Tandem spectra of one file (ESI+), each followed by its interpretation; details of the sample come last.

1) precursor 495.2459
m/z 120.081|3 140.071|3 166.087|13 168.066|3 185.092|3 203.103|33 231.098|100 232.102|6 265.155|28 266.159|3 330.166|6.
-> Ion C23H35N4O8+, likely [M+H]+ of C23H34N4O8; structure open. Confidence 1.00. RT 2.5 min.
Candidates for C23H34N4O8 [M+H]+, with the chance of each: CC(C)C(NC(=O)C(CCC(=O)O)NC(=O)C(N)C(C)O)C(=O)NC(Cc1ccccc1)C(=O)O (in silico) 17%; something else 83%
Annotated peaks: 166.087 C9H12NO2+; 203.103 C8H15N2O4+; 231.098 C9H15N2O5+; 265.155 C14H21N2O3+; 330.166 C14H24N3O6+ loss of C9H11NO2

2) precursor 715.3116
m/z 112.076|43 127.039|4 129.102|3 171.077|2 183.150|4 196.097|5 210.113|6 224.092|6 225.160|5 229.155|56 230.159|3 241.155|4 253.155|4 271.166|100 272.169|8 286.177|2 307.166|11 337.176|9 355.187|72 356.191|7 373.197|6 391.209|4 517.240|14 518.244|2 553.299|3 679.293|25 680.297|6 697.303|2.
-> Unknown. RT 2.5 min.

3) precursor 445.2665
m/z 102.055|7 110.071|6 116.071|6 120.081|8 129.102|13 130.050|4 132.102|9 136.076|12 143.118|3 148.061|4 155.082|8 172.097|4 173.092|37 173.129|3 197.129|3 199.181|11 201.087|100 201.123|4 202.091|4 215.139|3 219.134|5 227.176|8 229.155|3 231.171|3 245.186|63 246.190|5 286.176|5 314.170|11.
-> Ion C20H37N4O7+, likely [M+H]+ of C20H36N4O7; structure open. Likely class: Polypeptides. Confidence 0.98. RT 2.6 min.
Annotated peaks: 102.055 C4H8NO2+; 110.071 C5H8N3+; 116.071 C5H10NO2+; 132.102 C6H14NO2+; 136.076 C8H10NO+; 148.061 C5H10NO4+; 155.082 C7H11N2O2+; 173.092 C7H13N2O3+; 199.181 C11H23N2O+; 201.087 C8H13N2O4+; 201.123 C9H17N2O3+; 219.134 C9H19N2O4+; 227.176 C12H23N2O2+; 245.186 C12H25N2O3+; 286.176 C13H24N3O4+ loss of C7H13NO3; 314.170 C14H24N3O5+ loss of C6H13NO2

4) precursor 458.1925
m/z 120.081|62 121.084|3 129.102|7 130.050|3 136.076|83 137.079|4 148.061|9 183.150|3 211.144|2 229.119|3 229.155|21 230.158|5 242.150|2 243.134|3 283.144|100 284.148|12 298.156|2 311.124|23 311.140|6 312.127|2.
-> Ion C23H28N3O7+, likely [M+H]+ of C23H27N3O7; structure open. Confidence 0.99. RT 2.4 min.
Candidates for C23H27N3O7 [M+H]+, with the chance of each: Phe-Tyr-Glu, NC(Cc1ccccc1)C(=O)NC(Cc1ccc(O)cc1)C(=O)NC(CCC(=O)O)C(=O)O 44%; Tyr-Phe-Glu, NC(Cc1ccc(O)cc1)C(=O)NC(Cc1ccccc1)C(=O)NC(CCC(=O)O)C(=O)O 5%; something else 51%
Annotated peaks: 136.076 C8H10NO+; 148.061 C5H10NO4+; 229.155 C11H21N2O3+; 283.144 C17H19N2O2+ loss of C6H9NO5; 311.124 C14H19N2O6+ loss of C9H9NO; 311.140 C18H19N2O3+ loss of C5H9NO4

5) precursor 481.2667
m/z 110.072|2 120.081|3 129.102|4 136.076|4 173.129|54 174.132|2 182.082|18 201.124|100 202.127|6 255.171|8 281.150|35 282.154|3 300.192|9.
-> Ion C23H37N4O7+, likely [M+H]+ of C23H36N4O7; structure open. Confidence 1.00. RT 2.5 min.
Candidates for C23H36N4O7 [M+H]+, with the chance of each: CCC(C)C(NC(=O)C(N)CO)C(=O)NC(C(=O)NC(Cc1ccc(O)cc1)C(=O)O)C(C)C (in silico) 6%; CC(C)CC(NC(=O)C(N)CO)C(=O)NC(C(=O)NC(Cc1ccc(O)cc1)C(=O)O)C(C)C (in silico) 4%; something else 90%
Annotated peaks: 136.076 C8H10NO+; 173.129 C8H17N2O2+; 182.082 C9H12NO3+; 201.124 C9H17N2O3+; 255.171 C13H23N2O3+; 281.150 C14H21N2O4+; 300.192 C14H26N3O4+ loss of C9H11NO3

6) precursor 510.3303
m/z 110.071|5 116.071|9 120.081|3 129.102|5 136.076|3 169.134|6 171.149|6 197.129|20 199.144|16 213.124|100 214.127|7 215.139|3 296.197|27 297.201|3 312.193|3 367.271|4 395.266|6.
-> Ion C25H44N5O6+, likely [M+H]+ of C25H43N5O6; structure open. Likely class: Polypeptides. Confidence 1.00. RT 2.6 min.
Candidates for C25H43N5O6 [M+H]+, with the chance of each: CC(C)C(N)C(=O)NC(C(=O)NC(C(=O)N1CCCC1C(=O)N1CCCC1C(=O)O)C(C)C)C(C)C 49%; CC(C)C(N)C(=O)NC(C(=O)N1CCCC1C(=O)NC(C(=O)N1CCCC1C(=O)O)C(C)C)C(C)C 3%; something else 48%
Annotated peaks: 110.071 C5H8N3+; 116.071 C5H10NO2+; 169.134 C9H17N2O+; 171.149 C9H19N2O+; 197.129 C10H17N2O2+; 199.144 C10H19N2O2+; 213.124 C10H17N2O3+; 296.197 C15H26N3O3+; 395.266 C20H35N4O4+ loss of C5H9NO2

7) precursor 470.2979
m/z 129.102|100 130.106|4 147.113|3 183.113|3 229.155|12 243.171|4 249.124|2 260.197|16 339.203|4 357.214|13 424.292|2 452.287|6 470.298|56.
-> Ion formula C22H40N5O6+; adduct and structure open. Confidence 0.91. RT 2.5 min.
Annotated peaks: 229.155 C11H21N2O3+; 260.197 C12H26N3O3+; 339.203 C16H27N4O4+ loss of C6H13NO2; 357.214 C16H29N4O5+ loss of C6H11NO; 452.287 C22H38N5O5+ loss of H2O; 470.298 precursor

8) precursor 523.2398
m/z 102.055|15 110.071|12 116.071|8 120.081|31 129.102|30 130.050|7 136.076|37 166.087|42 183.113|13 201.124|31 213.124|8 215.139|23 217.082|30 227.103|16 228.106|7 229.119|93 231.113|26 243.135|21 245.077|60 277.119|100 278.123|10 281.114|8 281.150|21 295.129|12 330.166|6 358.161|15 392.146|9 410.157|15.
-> Ion C24H35N4O9+, likely [M+H]+ of C24H34N4O9; structure open. Confidence 1.00. RT 2.5 min.
Annotated peaks: 102.055 C4H8NO2+; 110.071 C5H8N3+; 116.071 C5H10NO2+; 130.050 C5H8NO3+; 136.076 C8H10NO+; 166.087 C9H12NO2+; 183.113 C9H15N2O2+; 201.124 C9H17N2O3+; 213.124 C10H17N2O3+; 215.139 C10H19N2O3+; 217.082 C8H13N2O5+; 227.103 C10H15N2O4+; 229.119 C10H17N2O4+; 231.113 C13H15N2O2+; 243.135 C11H19N2O4+; 245.077 C9H13N2O6+; 277.119 C14H17N2O4+; 281.114 C13H17N2O5+; 281.150 C14H21N2O4+; 295.129 C14H19N2O5+; 330.166 C14H24N3O6+ loss of C10H11NO3; 358.161 C15H24N3O7+ loss of C9H11NO2; 392.146 C18H22N3O7+ loss of C6H13NO2; 410.157 C18H24N3O8+ loss of C6H11NO

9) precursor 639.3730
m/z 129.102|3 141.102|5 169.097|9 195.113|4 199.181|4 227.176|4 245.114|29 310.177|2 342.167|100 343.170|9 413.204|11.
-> Ion C30H51N6O9+, likely [M+H]+ of C30H50N6O9; structure open. Likely class: Polypeptides. Confidence 0.97. RT 2.4 min.
Annotated peaks: 141.102 C7H13N2O+; 169.097 C8H13N2O2+; 227.176 C12H23N2O2+; 245.114 C10H17N2O5+; 342.167 C15H24N3O6+; 413.204 C18H29N4O7+

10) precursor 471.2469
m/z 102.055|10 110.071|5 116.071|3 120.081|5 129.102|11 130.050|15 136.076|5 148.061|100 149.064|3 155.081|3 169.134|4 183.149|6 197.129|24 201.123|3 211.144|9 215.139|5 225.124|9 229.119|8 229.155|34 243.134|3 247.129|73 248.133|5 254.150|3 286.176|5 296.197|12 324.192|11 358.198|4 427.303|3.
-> Ion C21H35N4O8+, likely [M+H]+ of C21H34N4O8; structure open. Likely class: Polypeptides. Confidence 0.96. RT 2.4 min.
Annotated peaks: 102.055 C4H8NO2+; 110.071 C5H8N3+; 130.050 C5H8NO3+; 136.076 C8H10NO+; 148.061 C5H10NO4+; 183.149 C10H19N2O+; 197.129 C10H17N2O2+; 211.144 C11H19N2O2+; 215.139 C10H19N2O3+; 225.124 C11H17N2O3+; 229.119 C10H17N2O4+; 229.155 C11H21N2O3+; 247.129 C10H19N2O5+; 286.176 C13H24N3O4+ loss of C8H11NO4; 296.197 C15H26N3O3+ loss of C6H9NO5; 324.192 C16H26N3O4+ loss of C5H9NO4; 358.198 C16H28N3O6+ loss of C5H7NO2

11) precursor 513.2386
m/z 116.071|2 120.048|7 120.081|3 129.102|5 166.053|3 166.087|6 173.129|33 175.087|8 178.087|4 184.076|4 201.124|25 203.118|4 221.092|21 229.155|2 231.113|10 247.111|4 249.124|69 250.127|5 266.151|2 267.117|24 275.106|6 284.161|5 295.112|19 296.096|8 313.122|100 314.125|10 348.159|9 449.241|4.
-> Ion C23H37N4O7S+, likely [M+H]+ of C23H36N4O7S; structure open. Likely class: Carboxylic acids and derivatives. Confidence 1.00. RT 2.6 min.
Annotated peaks: 120.048 C4H10NOS+; 166.087 C9H12NO2+; 173.129 C8H17N2O2+; 175.087 C10H11N2O+; 201.124 C9H17N2O3+; 221.092 C11H13N2O3+; 231.113 C13H15N2O2+; 249.124 C13H17N2O3+; 284.161 C13H22N3O4+; 295.112 C14H19N2O3S+; 296.096 C14H18NO4S+; 313.122 C14H21N2O4S+

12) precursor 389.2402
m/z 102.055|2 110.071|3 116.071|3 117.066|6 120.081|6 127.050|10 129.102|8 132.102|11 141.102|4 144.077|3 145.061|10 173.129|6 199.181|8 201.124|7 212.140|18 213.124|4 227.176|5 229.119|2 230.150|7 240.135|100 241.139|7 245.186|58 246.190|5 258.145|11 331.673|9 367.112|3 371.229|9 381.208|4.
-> Ion C17H33N4O6+, likely [M+H]+ of C17H32N4O6; structure open. Confidence 0.99. RT 2.5 min.
Annotated peaks: 117.066 C4H9N2O2+; 127.050 C5H7N2O2+; 132.102 C6H14NO2+; 145.061 C5H9N2O3+; 173.129 C8H17N2O2+; 199.181 C11H23N2O+ loss of C6H10N2O5; 201.124 C9H17N2O3+ loss of C8H16N2O3; 212.140 C10H18N3O2+ loss of C7H15NO4; 227.176 C12H23N2O2+ loss of C5H10N2O4; 230.150 C10H20N3O3+ loss of C7H13NO3; 240.135 C11H18N3O3+ loss of C6H15NO3; 245.186 C12H25N2O3+ loss of C5H8N2O3; 258.145 C11H20N3O4+ loss of C6H13NO2; 371.229 C17H31N4O5+ loss of H2O

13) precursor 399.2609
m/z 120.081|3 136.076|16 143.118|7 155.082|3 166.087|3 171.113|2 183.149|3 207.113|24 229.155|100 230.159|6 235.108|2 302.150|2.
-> Ion C19H35N4O5+, likely [M+H]+ of C19H34N4O5; structure open. Likely class: Polypeptides. Confidence 0.95. RT 2.6 min.
Annotated peaks: 136.076 C8H10NO+; 143.118 C7H15N2O+; 207.113 C11H15N2O2+ loss of C8H20N2O3; 229.155 C11H21N2O3+ loss of C8H14N2O2

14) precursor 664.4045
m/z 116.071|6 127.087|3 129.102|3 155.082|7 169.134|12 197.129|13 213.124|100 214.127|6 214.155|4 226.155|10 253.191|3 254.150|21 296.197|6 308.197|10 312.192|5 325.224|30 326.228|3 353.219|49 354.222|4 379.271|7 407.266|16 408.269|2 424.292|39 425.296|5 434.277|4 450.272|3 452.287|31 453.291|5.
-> Ion C32H54N7O8+, likely [M+H]+ of C32H53N7O8; structure open. Likely class: Polypeptides. Confidence 0.97. RT 2.6 min.
Annotated peaks: 116.071 C5H10NO2+; 155.082 C7H11N2O2+; 169.134 C9H17N2O+; 197.129 C10H17N2O2+; 213.124 C10H17N2O3+; 226.155 C11H20N3O2+; 254.150 C12H20N3O3+; 296.197 C15H26N3O3+; 308.197 C16H26N3O3+; 325.224 C16H29N4O3+; 353.219 C17H29N4O4+; 452.287 C22H38N5O5+

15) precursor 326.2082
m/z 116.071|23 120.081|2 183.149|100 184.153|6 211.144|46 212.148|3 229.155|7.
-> Ion C16H28N3O4+, likely [M+H]+ of C16H27N3O4; structure open. Confidence 0.99. RT 2.4 min.
Candidates for C16H27N3O4 [M+H]+, with the chance of each: Pro-Ile-Pro, CCC(C)C(NC(=O)C1CCCN1)C(=O)N1CCCC1C(=O)O 47%; Pro-Leu-Pro, CC(C)CC(NC(=O)C1CCCN1)C(=O)N1CCCC1C(=O)O 14%; something else 39%
Annotated peaks: 116.071 C5H10NO2+; 183.149 C10H19N2O+ loss of C6H9NO3; 211.144 C11H19N2O2+ loss of C5H9NO2; 229.155 C11H21N2O3+ loss of C5H7NO

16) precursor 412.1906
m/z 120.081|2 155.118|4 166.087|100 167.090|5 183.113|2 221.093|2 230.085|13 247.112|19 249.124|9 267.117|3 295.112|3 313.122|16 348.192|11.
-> Ion C19H30N3O5S+, likely [M+H]+ of C19H29N3O5S; structure open. Likely class: Polypeptides. Confidence 0.99. RT 2.4 min.
Candidates for C19H29N3O5S [M+H]+, with the chance of each: CC(C)C(N)C(=O)NC(CCS(C)=O)C(=O)NC(Cc1ccccc1)C(=O)O (in silico) 10%; something else 90%
Annotated peaks: 155.118 C8H15N2O+; 166.087 C9H12NO2+; 230.085 C10H16NO3S+ loss of C9H14N2O2; 249.124 C13H17N2O3+ loss of C6H13NO2S; 313.122 C14H21N2O4S+ loss of C5H9NO; 348.192 C18H26N3O4+ loss of CH4OS

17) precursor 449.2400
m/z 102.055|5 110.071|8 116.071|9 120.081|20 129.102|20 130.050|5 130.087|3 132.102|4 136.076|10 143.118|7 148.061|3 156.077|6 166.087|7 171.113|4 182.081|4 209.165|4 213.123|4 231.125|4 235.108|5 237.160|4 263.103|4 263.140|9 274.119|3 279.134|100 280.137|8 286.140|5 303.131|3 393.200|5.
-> Ion C22H33N4O6+, likely [M+H]+ of C22H32N4O6; structure open. Confidence 0.98. RT 2.3 min.
Annotated peaks: 102.055 C4H8NO2+; 110.071 C5H8N3+; 116.071 C5H10NO2+; 130.050 C5H8NO3+; 136.076 C8H10NO+; 143.118 C7H15N2O+; 156.077 C6H10N3O2+; 166.087 C9H12NO2+; 182.081 C9H12NO3+; 213.123 C10H17N2O3+; 231.125 C12H15N4O+; 235.108 C12H15N2O3+; 263.140 C14H19N2O3+ loss of C8H14N2O3; 279.134 C14H19N2O4+ loss of C8H14N2O2; 286.140 C12H20N3O5+ loss of C10H13NO

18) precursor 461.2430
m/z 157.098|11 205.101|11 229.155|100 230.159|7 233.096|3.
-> Ion formula C20H37N4O6S+; adduct and structure open. Confidence 0.99. RT 2.6 min.
Annotated peaks: 157.098 C7H13N2O2+; 229.155 C11H21N2O3+

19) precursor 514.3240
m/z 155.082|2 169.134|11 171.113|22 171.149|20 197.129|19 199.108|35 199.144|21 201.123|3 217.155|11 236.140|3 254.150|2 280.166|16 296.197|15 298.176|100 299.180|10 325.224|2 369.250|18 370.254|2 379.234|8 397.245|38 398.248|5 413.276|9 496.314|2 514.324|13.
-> Ion C24H44N5O7+, likely [M+H]+ of C24H43N5O7; structure open. Likely class: Polypeptides. Confidence 1.00. RT 2.4 min.
Candidates for C24H43N5O7 [M+H]+, with the chance of each: CC(C)C(NC(=O)C(NC(=O)C(NC(=O)C1CCCN1C(=O)C(N)C(C)O)C(C)C)C(C)C)C(=O)O (in silico) 11%; something else 89%
Annotated peaks: 169.134 C9H17N2O+; 171.113 C8H15N2O2+; 171.149 C9H19N2O+; 197.129 C10H17N2O2+; 199.108 C9H15N2O3+; 199.144 C10H19N2O2+; 217.155 C10H21N2O3+; 280.166 C14H22N3O3+; 296.197 C15H26N3O3+; 298.176 C14H24N3O4+; 369.250 C18H33N4O4+ loss of C6H11NO3; 379.234 C19H31N4O4+ loss of C5H13NO3; 397.245 C19H33N4O5+ loss of C5H11NO2; 413.276 C20H37N4O5+ loss of C4H7NO2; 514.324 precursor

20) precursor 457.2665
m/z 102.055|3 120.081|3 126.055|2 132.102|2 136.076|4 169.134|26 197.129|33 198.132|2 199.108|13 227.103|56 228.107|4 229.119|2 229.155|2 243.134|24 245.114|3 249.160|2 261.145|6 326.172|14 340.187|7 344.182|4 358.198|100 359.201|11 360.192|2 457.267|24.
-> Ion C21H37N4O7+, likely [M+H]+ of C21H36N4O7; structure open. Confidence 0.99. RT 2.6 min.
Annotated peaks: 169.134 C9H17N2O+; 197.129 C10H17N2O2+; 199.108 C9H15N2O3+; 227.103 C10H15N2O4+; 243.134 C11H19N2O4+; 261.145 C11H21N2O5+ loss of C10H16N2O2; 326.172 C15H24N3O5+ loss of C6H13NO2; 340.187 C16H26N3O5+ loss of C5H11NO2; 344.182 C15H26N3O6+ loss of C6H11NO; 358.198 C16H28N3O6+ loss of C5H9NO; 457.267 precursor

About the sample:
Organism: Mycolicibacterium sp. BK557
Acquired on: Q Exactive
Run details: extract: methanol-water (1:1); material: culture supernatant; method: C18 reverse phase, positive mode, Q Exactive; medium: R2A; strain: Mycolicibacterium sp. BK557
Title: Populus trees 153 microbial isolates
Tags: Populus tree, Plant-microbiome
